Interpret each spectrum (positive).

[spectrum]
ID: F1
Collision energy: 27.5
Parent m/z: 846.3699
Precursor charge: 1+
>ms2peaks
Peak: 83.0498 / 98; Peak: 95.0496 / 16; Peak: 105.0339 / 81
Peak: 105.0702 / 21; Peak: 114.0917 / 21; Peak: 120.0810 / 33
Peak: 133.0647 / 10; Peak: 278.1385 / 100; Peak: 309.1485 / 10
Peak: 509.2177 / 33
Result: C46H56NO14+; most likely C46H55NO14 as [M+H]+. No structure assigned. Confidence 0.97.
Chance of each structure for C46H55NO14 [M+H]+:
- 8% CC=C(C)C(=O)N(C)C(c1ccccc1)C(O)C(=O)OC1CC2(O)C(OC(=O)c3ccccc3)C3C4(OC(C)=O)COC4CC(O)C3(C)C(=O)C(OC(C)=O)C(=C1C)C2(C)C (in silico)
- 3% 3",4"-Dehydrotaxol C, CCC=CCC(=O)NC(c1ccccc1)C(O)C(=O)OC1CC2(O)C(OC(=O)c3ccccc3)C3C4(OC(C)=O)COC4CC(O)C3(C)C(=O)C(OC(C)=O)C(=C1C)C2(C)C
- 89% something else
Peak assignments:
- 83.0498: C5H7O+
- 95.0496: C6H7O+
- 105.0339: C7H5O+
- 105.0702: C8H9+
- 114.0917: C6H12NO+
- 120.0810: C8H10N+
- 133.0647: C9H9O+
- 278.1385: C15H20NO4+
- 309.1485: C20H21O3+
- 509.2177: C29H33O8+

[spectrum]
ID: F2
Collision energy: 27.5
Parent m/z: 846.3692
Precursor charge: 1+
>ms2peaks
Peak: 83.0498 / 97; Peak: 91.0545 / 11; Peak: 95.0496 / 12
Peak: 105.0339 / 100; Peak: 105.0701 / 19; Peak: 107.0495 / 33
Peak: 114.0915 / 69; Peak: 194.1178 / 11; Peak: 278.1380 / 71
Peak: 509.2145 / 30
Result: C46H56NO14+; most likely C46H55NO14 as [M+H]+. No structure assigned. Confidence 0.95.
Chance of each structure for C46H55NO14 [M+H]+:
- 8% CC=C(C)C(=O)N(C)C(c1ccccc1)C(O)C(=O)OC1CC2(O)C(OC(=O)c3ccccc3)C3C4(OC(C)=O)COC4CC(O)C3(C)C(=O)C(OC(C)=O)C(=C1C)C2(C)C (in silico)
- 3% 3",4"-Dehydrotaxol C, CCC=CCC(=O)NC(c1ccccc1)C(O)C(=O)OC1CC2(O)C(OC(=O)c3ccccc3)C3C4(OC(C)=O)COC4CC(O)C3(C)C(=O)C(OC(C)=O)C(=C1C)C2(C)C
- 89% something else
Peak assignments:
- 83.0498: C5H7O+
- 91.0545: C7H7+
- 95.0496: C6H7O+
- 105.0339: C7H5O+
- 105.0701: C8H9+
- 107.0495: C7H7O+
- 114.0915: C6H12NO+
- 194.1178: C11H16NO2+
- 278.1380: C15H20NO4+

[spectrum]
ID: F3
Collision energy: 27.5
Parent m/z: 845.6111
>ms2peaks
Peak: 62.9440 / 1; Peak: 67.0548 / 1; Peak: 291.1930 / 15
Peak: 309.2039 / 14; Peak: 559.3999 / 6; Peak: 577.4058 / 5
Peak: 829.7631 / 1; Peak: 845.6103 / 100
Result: No confident match or formula.

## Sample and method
Source given for the study: Taxus wallichiana var. chinensis
Instrument: Q Exactive
Study: Reference metabolome of Taxus wallichiana var. chinensis, several tissues, redundant spectra removed
